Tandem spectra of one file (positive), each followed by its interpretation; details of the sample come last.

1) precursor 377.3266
{89.059, 602},{90.062, 72},{99.115, 75} <C7H15+>,{107.068, 55},{110.896, 69},{125.132, 55} <C9H17+>,{133.086, 391},{151.099, 69},{177.111, 100},{183.208, 88},{195.124, 999} <C8H19O5+ (C13H26 lost)>,{196.130, 70},{227.232, 56},{271.263, 87} <C17H35O2+ (C4H10O3 lost)>,{315.034, 57},{355.196, 56},{371.179, 56},{377.327, 811} <precursor>
-> Likely formula C21H44O5 ([M+H]+, ion C21H45O5+). Class: Organooxygen compounds. (p = 0.94). It comes off at 7.3 min.
Structure candidates for C21H44O5 [M+H]+, most likely first: 0.43 2-[2-[2-(2-tridecoxyethoxy)ethoxy]ethoxy]ethanol, CCCCCCCCCCCCCOCCOCCOCCOCCO; 0.05 2-[2-[2-[2-(11-methyldodecoxy)ethoxy]ethoxy]ethoxy]ethanol, CC(C)CCCCCCCCCCOCCOCCOCCOCCO; 0.52 not listed

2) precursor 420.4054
{89.061, 148},{99.115, 68} <C7H15+>,{107.070, 59} <C4H11O3+>,{113.130, 119},{119.948, 56},{125.135, 75},{127.144, 72},{133.085, 124},{141.166, 65},{149.025, 59},{151.097, 999} <C6H15O4+>,{216.918, 52},{242.852, 58},{253.294, 52},{377.316, 53},{402.395, 55} <C24H52NO3+ (H2O lost)>,{403.379, 966} <C24H51O4+ (NH3 lost)>,{404.381, 305}
-> Likely formula C24H50O4 ([M+NH4]+, ion C24H54NO4+). (p = 0.94). It comes off at 8.9 min.
Structure candidates for C24H50O4 [M+NH4]+, most likely first: 0.50 2-[2-(2-octadecoxyethoxy)ethoxy]ethanol, CCCCCCCCCCCCCCCCCCOCCOCCOCCO; 0.03 CC(C)CCCCCCCCCCCCCCCOCCOCCOCCO (in silico); 0.47 not listed

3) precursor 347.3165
{77.932, 99},{83.087, 103} <C6H11+>,{85.100, 291} <C6H13+>,{89.058, 427},{97.100, 115} <C7H13+>,{99.116, 94} <C7H15+>,{107.036, 98},{113.137, 129},{114.141, 106},{133.086, 423},{141.166, 89},{151.097, 999} <C6H15O4+ (C14H28 lost)>,{152.100, 89},{197.226, 165} <C14H29+ (C6H14O4 lost)>,{265.268, 105},{285.280, 153} <C18H37O2+ (C2H6O2 lost)>,{345.207, 91},{347.317, 271} <precursor>
-> Best ion formula, uncertain: C20H43O4+. (p = 0.84). It comes off at 7.6 min.

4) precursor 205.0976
{80.885, 65},{112.953, 69},{118.068, 59},{123.086, 83},{132.080, 67} <C9H10N+ (C2H3NO2 lost)>,{141.954, 67},{143.013, 73},{145.084, 69},{146.061, 226} <C9H8NO+ (C2H5NO lost)>,{147.069, 69},{154.108, 60},{161.048, 59},{169.082, 59},{170.063, 131},{188.071, 999} <C11H10NO2+ (NH3 lost)>,{188.098, 70},{189.071, 134},{205.097, 367} <precursor>
-> Likely formula C11H12N2O2 ([M+H]+, ion C11H13N2O2+). (p = 0.91). It comes off at 1.4 min.
Structure candidates for C11H12N2O2 [M+H]+, most likely first: 0.24 Tryptophan, NC(Cc1c[nH]c2ccccc12)C(=O)O; 0.04 2-(1H-indol-3-ylmethylamino)acetic acid, O=C(O)CNCc1c[nH]c2ccccc12; 0.72 not listed

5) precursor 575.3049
{113.057, 500},{149.056, 446},{176.852, 592},{227.128, 999} <C13H15N4+>,{312.200, 699} <C15H24F2N5+>,{331.188, 515},{341.171, 438},{351.224, 453},{353.048, 492},{353.261, 500},{359.208, 684},{387.198, 784},{388.143, 484},{401.218, 799},{457.209, 492},{468.311, 476},{557.265, 577},{558.298, 653}
-> Formula only (level 4): ion C31H37F2N8O+; adduct uncertain. It comes off at 5.0 min.

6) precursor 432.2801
{89.058, 157},{90.062, 153},{97.031, 81},{119.029, 89},{133.087, 255} <C6H13O3+>,{157.089, 85},{162.051, 85},{163.060, 134} <C6H11O5+>,{177.113, 470} <C8H17O4+>,{178.123, 120} <C11H16NO+>,{247.062, 79},{251.103, 81},{283.171, 144},{327.196, 82},{357.098, 93},{415.256, 999} <C18H39O10+ (NH3 lost)>,{416.260, 279},{432.280, 555} <precursor>
-> Ion formula C18H42NO10+; adduct and structure open. This ion alone may not settle the call. (p = 0.91). It comes off at 2.6 min.

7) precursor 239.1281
{99.080, 207} <C6H11O+ (C7H8O3 lost)>,{105.034, 301} <C7H5O+ (C6H14O3 lost)>,{106.035, 109},{117.089, 150},{118.094, 106},{123.046, 134},{137.131, 76} <C10H17+ (C3H2O4 lost)>,{163.076, 999} <C10H11O2+ (C3H8O2 lost)>,{163.123, 78},{163.812, 56},{164.076, 71},{181.088, 86},{191.089, 104},{219.160, 83},{221.115, 65} <C13H17O3+ (H2O lost)>,{223.059, 53},{229.054, 78},{229.099, 116}
-> Likely formula C13H18O4 ([M+H]+, ion C13H19O4+). (p = 0.94). It comes off at 4.2 min.
Structure candidates for C13H18O4 [M+H]+, most likely first: 0.46 1-(2-hydroxypropoxy)propan-2-yl benzoate, CC(O)COCC(C)OC(=O)c1ccccc1; 0.10 1-(1-hydroxypropan-2-yloxy)propan-2-yl benzoate, CC(CO)OCC(C)OC(=O)c1ccccc1; 0.44 not listed

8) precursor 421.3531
{85.101, 88} <C6H13+>,{87.045, 57} <C4H7O2+>,{89.059, 311},{99.119, 85},{133.087, 458},{134.088, 92},{151.097, 72} <C6H15O4+>,{177.114, 206},{177.138, 72},{178.114, 73},{221.140, 64},{227.236, 87} <C15H31O+ (C8H18O5 lost)>,{239.150, 431} <C10H23O6+ (C13H26 lost)>,{240.152, 79},{255.231, 66},{315.291, 63} <C19H39O3+ (C4H10O3 lost)>,{377.323, 66} <C21H45O5+ (C2H4O lost)>,{421.353, 999} <precursor>
-> Likely formula C23H48O6 ([M+H]+, ion C23H49O6+). Class: Organooxygen compounds. (p = 0.91). It comes off at 7.2 min.
Structure candidates for C23H48O6 [M+H]+, most likely first: 0.46 2-[2-[2-[2-(2-tridecoxyethoxy)ethoxy]ethoxy]ethoxy]ethanol, CCCCCCCCCCCCCOCCOCCOCCOCCOCCO; 0.04 CC(C)CC(C)CC(C)CC(C)COCCOCCOCCOCCOCCO; 0.03 CC(C)CC(C)CCCC(C)CCOCCOCCOCCOCCOCCO; 0.47 not listed

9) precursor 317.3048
{89.059, 622},{99.118, 200} <C7H15+>,{107.070, 999} <C4H11O3+>,{108.001, 63},{125.081, 174},{126.909, 111},{141.162, 117},{159.006, 126},{223.148, 171},{317.303, 166} <precursor>
-> Likely formula C19H40O3 ([M+H]+, ion C19H41O3+). (p = 0.94). It comes off at 8.0 min.
Structure candidates for C19H40O3 [M+H]+, most likely first: 0.15 2-(2-pentadecoxyethoxy)ethanol, CCCCCCCCCCCCCCCOCCOCCO; 0.85 not listed

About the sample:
Species: Homo sapiens
Acquired on: maXis
Material: skin swab, Arm
Method: C18 positive ESI, maXis Q-TOF
Clinical group: healthy
Time: week 6.5
Treatment: common beauty products applied
Title: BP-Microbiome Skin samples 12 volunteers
